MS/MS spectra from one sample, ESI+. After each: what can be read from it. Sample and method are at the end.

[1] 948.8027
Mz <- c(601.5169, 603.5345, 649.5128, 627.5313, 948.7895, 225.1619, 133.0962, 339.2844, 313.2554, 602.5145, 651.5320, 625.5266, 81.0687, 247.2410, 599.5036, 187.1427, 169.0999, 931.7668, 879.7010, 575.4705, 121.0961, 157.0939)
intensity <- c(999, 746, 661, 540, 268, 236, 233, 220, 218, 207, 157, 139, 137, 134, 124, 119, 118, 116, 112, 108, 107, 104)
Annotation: Ion formula C61H106NO6+; adduct and structure open. Likely class: Glycerolipids. RT 10.2 min.
Peaks:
- 81.0687: C6H9+
- 169.0999: C13H13+
- 247.2410: C18H31+
- 601.5169: C39H69O4+
- 602.5145: C38H68NO4+
- 603.5345: C39H71O4+
- 627.5313: C41H71O4+
- 651.5320: C43H71O4+
- 948.7895: precursor

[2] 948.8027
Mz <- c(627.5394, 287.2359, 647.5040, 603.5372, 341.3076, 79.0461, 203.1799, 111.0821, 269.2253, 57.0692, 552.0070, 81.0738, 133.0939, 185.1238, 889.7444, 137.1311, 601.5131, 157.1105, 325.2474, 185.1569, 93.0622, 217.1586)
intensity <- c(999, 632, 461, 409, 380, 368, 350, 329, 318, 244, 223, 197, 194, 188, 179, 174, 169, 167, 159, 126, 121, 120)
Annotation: Ion formula C61H106NO6+; adduct and structure open. RT 10.4 min.
Peaks:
- 57.0692: C4H9+
- 137.1311: C10H17+
- 217.1586: C15H21O+
- 269.2253: C20H29+
- 287.2359: C20H31O+
- 341.3076: C24H39N+•
- 603.5372: C42H69NO+•
- 647.5040: C43H67O4+

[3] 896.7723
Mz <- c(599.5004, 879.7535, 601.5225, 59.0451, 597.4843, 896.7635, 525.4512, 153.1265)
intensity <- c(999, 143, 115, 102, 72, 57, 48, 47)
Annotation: Level 3: TG 54:6 | C57H98O6 | [M+NH4]+. Only the total of carbons and double bonds is known. RT 9.8 min.
Peaks:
- 153.1265: C10H17O+
- 525.4512: C32H61O5+
- 597.4843: C39H65O4+
- 599.5004: C39H67O4+
- 896.7635: precursor

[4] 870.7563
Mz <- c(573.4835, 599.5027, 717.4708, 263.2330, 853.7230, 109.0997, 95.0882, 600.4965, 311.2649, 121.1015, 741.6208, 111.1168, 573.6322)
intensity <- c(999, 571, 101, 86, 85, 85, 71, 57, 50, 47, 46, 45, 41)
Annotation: Level 3: TG 52:5 | C55H96O6 | [M+NH4]+. RT 9.7 min.
Peaks:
- 111.1168: C8H15+
- 121.1015: C9H13+
- 573.6322: C41H81+
- 599.5027: C39H67O4+
- 600.4965: C38H66NO4+
- 853.7230: C55H97O6+ (loss of NH3)

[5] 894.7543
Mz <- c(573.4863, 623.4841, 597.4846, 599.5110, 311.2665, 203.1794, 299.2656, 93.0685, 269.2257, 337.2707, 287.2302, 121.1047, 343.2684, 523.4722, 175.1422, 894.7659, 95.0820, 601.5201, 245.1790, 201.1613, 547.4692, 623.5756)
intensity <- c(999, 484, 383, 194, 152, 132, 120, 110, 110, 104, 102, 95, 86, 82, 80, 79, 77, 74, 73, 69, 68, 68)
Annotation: Lipid: TG 54:7 (C57H96O6, [M+NH4]+). Sum composition; the individual chains are not resolved. RT 9.6 min.
Peaks:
- 203.1794: C15H23+
- 269.2257: C20H29+
- 523.4722: C33H63O4+
- 547.4692: C35H63O4+
- 573.4863: C37H65O4+
- 597.4846: C39H65O4+
- 623.5756: C43H75O2+

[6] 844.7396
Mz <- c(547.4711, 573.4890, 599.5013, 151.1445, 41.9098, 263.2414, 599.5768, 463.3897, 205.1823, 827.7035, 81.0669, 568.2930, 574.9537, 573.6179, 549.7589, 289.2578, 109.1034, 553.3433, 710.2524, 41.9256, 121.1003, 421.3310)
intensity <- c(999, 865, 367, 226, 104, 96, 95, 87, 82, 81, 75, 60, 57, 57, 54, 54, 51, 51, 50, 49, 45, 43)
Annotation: [M+NH4]+ of TG 50:4, C53H94O6 (rule-based lipid annotation). RT 9.6 min.
Peaks:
- 121.1003: C9H13+
- 421.3310: C26H45O4+
- 547.4711: C35H63O4+
- 599.5013: C39H67O4+
- 599.5768: C41H75O2+

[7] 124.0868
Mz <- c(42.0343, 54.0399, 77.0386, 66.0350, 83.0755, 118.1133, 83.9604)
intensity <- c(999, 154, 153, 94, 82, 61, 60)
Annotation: Likely formula C6H9N3 ([M+H]+, ion C6H10N3+). RT 7.0 min.
Chance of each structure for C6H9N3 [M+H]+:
- 2-amino-4,6-dimethylpyrimidine, Cc1cc(C)nc(N)n1, p=0.21
- other, p=0.79
Peaks:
- 42.0343: C2H4N+ (loss of C4H6N2)

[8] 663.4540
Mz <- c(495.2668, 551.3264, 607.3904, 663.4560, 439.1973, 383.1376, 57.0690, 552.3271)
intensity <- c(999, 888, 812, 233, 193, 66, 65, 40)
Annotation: Level 2: Tris(2,4-di-tert-butylphenyl)phosphate | C42H63O4P | [M+H]+ | CC(C)(C)c1ccc(OP(=O)(Oc2ccc(C(C)(C)C)cc2C(C)(C)C)Oc2ccc(C(C)(C)C)cc2C(C)(C)C)c(C(C)(C)C)c1. RT 5.9 min.
Peaks:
- 551.3264: C34H48O4P+
- 607.3904: C38H56O4P+ (loss of C4H8)
- 663.4560: precursor

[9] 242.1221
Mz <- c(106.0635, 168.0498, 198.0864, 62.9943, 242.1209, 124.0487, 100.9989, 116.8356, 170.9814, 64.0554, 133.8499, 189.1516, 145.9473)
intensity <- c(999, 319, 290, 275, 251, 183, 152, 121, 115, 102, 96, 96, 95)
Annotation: No annotation. RT 8.2 min.

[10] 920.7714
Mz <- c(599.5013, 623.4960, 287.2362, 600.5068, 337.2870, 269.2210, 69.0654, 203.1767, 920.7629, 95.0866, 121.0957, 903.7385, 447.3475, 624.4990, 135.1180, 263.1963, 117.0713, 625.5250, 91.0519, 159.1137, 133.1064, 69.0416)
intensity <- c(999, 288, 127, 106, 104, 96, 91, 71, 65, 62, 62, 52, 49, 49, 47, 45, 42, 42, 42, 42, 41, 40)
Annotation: Likely formula C59H98O6 ([M+NH4]+, ion C59H102NO6+). Likely class: Glycerolipids. RT 9.6 min.
Peaks:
- 287.2362: C20H31O+
- 337.2870: C25H37+
- 599.5013: C39H67O4+
- 903.7385: C59H99O6+ (loss of NH3)
- 920.7629: precursor

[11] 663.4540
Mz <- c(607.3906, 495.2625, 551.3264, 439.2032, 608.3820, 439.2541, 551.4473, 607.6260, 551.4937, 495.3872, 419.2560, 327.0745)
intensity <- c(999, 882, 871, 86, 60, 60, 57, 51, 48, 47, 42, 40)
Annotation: Tris(2,4-di-tert-butylphenyl)phosphate, CC(C)(C)c1ccc(OP(=O)(Oc2ccc(C(C)(C)C)cc2C(C)(C)C)Oc2ccc(C(C)(C)C)cc2C(C)(C)C)c(C(C)(C)C)c1; C42H63O4P, [M+H]+. No standard was run. Likely class: Organic phosphoric acids and derivatives. RT 7.3 min.
Chance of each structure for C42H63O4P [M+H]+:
- Tris(2,4-di-tert-butylphenyl)phosphate, CC(C)(C)c1ccc(OP(=O)(Oc2ccc(C(C)(C)C)cc2C(C)(C)C)Oc2ccc(C(C)(C)C)cc2C(C)(C)C)c(C(C)(C)C)c1, p=0.91
- other, p=0.09
Peaks:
- 439.2032: C26H32O4P+
- 495.2625: C30H40O4P+
- 551.3264: C34H48O4P+
- 607.3906: C38H56O4P+ (loss of C4H8)

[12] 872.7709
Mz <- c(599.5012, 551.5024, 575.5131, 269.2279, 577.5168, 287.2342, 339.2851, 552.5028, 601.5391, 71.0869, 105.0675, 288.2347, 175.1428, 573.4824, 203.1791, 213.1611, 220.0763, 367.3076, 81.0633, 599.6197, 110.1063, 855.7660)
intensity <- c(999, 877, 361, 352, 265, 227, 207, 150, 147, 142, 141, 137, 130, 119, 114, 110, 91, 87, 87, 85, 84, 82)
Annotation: triacylglycerol; TG 52:4; C55H98O6; [M+NH4]+. RT 10.4 min.
Peaks:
- 203.1791: C15H23+
- 551.5024: C35H67O4+
- 577.5168: C37H69O4+
- 599.5012: C39H67O4+
- 601.5391: C36H73O6+

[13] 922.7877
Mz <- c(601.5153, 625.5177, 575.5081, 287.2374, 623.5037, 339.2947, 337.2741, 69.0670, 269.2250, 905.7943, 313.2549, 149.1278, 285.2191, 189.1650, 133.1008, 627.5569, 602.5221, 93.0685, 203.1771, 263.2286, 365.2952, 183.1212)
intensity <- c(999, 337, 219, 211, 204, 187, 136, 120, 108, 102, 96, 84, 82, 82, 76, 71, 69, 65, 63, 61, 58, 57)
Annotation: Ion formula C59H104NO6+; adduct and structure open. Likely class: Glycerolipids. RT 10.0 min.
Peaks:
- 133.1008: C10H13+
- 269.2250: C20H29+
- 337.2741: C24H35N+•
- 601.5153: C39H69O4+
- 623.5037: C41H67O4+
- 625.5177: C41H69O4+

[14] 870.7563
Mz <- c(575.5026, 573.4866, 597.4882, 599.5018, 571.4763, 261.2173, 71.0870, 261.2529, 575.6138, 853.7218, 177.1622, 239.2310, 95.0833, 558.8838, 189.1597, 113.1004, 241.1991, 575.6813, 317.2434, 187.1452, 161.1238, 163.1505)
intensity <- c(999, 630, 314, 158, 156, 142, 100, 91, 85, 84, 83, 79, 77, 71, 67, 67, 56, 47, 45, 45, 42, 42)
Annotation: [M+NH4]+ of TG 52:5, C55H96O6 (rule-based lipid annotation). RT 9.8 min.
Peaks:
- 573.4866: C37H65O4+
- 575.5026: C37H67O4+
- 597.4882: C39H65O4+
- 599.5018: C39H67O4+

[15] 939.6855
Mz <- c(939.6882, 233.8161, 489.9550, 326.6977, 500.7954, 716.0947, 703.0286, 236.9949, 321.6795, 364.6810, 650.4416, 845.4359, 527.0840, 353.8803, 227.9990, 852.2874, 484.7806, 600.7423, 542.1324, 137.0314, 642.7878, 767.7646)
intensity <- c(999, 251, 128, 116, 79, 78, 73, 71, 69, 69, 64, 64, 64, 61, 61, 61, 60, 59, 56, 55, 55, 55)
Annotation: Not annotated. RT 9.3 min.

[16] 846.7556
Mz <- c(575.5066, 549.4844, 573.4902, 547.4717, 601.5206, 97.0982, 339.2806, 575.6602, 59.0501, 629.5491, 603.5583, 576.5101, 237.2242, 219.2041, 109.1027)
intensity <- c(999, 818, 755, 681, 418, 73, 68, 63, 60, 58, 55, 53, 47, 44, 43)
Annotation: [M+NH4]+ of TG 50:3, C53H96O6 (rule-based lipid annotation). RT 10.0 min.
Peaks:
- 547.4717: C35H63O4+
- 549.4844: C35H65O4+
- 629.5491: C41H73O4+

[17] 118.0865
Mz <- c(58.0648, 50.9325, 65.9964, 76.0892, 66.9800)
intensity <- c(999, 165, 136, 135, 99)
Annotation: Ion formula C5H12NO2+; adduct and structure open. RT 8.5 min.
Peaks:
- 58.0648: C3H8N+ (loss of C2H4O2)

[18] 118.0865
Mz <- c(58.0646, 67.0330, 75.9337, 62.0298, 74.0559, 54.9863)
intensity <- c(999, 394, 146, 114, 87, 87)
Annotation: Ion formula C5H12NO2+; adduct and structure open. RT 7.8 min.
Peaks:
- 58.0646: C3H8N+ (loss of C2H4O2)

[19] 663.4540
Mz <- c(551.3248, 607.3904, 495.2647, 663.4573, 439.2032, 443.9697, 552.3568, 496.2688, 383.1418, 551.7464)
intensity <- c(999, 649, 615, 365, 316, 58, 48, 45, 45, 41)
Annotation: Tentative: Tris(2,4-di-tert-butylphenyl)phosphate (C42H63O4P, [M+H]+), CC(C)(C)c1ccc(OP(=O)(Oc2ccc(C(C)(C)C)cc2C(C)(C)C)Oc2ccc(C(C)(C)C)cc2C(C)(C)C)c(C(C)(C)C)c1, or a close isomer. (Organic acids and derivatives / Organic phosphoric acids and derivatives). RT 8.2 min.
Peaks:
- 439.2032: C26H32O4P+
- 495.2647: C30H40O4P+
- 551.3248: C34H48O4P+
- 607.3904: C38H56O4P+ (loss of C4H8)
- 663.4573: precursor

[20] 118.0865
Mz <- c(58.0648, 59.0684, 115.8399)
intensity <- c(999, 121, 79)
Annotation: Ion formula C5H12NO2+; adduct and structure open. RT 9.1 min.
Peaks:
- 58.0648: C3H8N+ (loss of C2H4O2)

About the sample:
Species: Rattus norvegicus
Sample: treatment: whole grain + resistant starch; group: pooled sample per diet group; method: lipidomics CSH MS/MS positive; material: plasma
Data set: Metabolomics Workbench ST000343 - GNPS - Modification of metabolites by gut microbiota in response to diet
MassIVE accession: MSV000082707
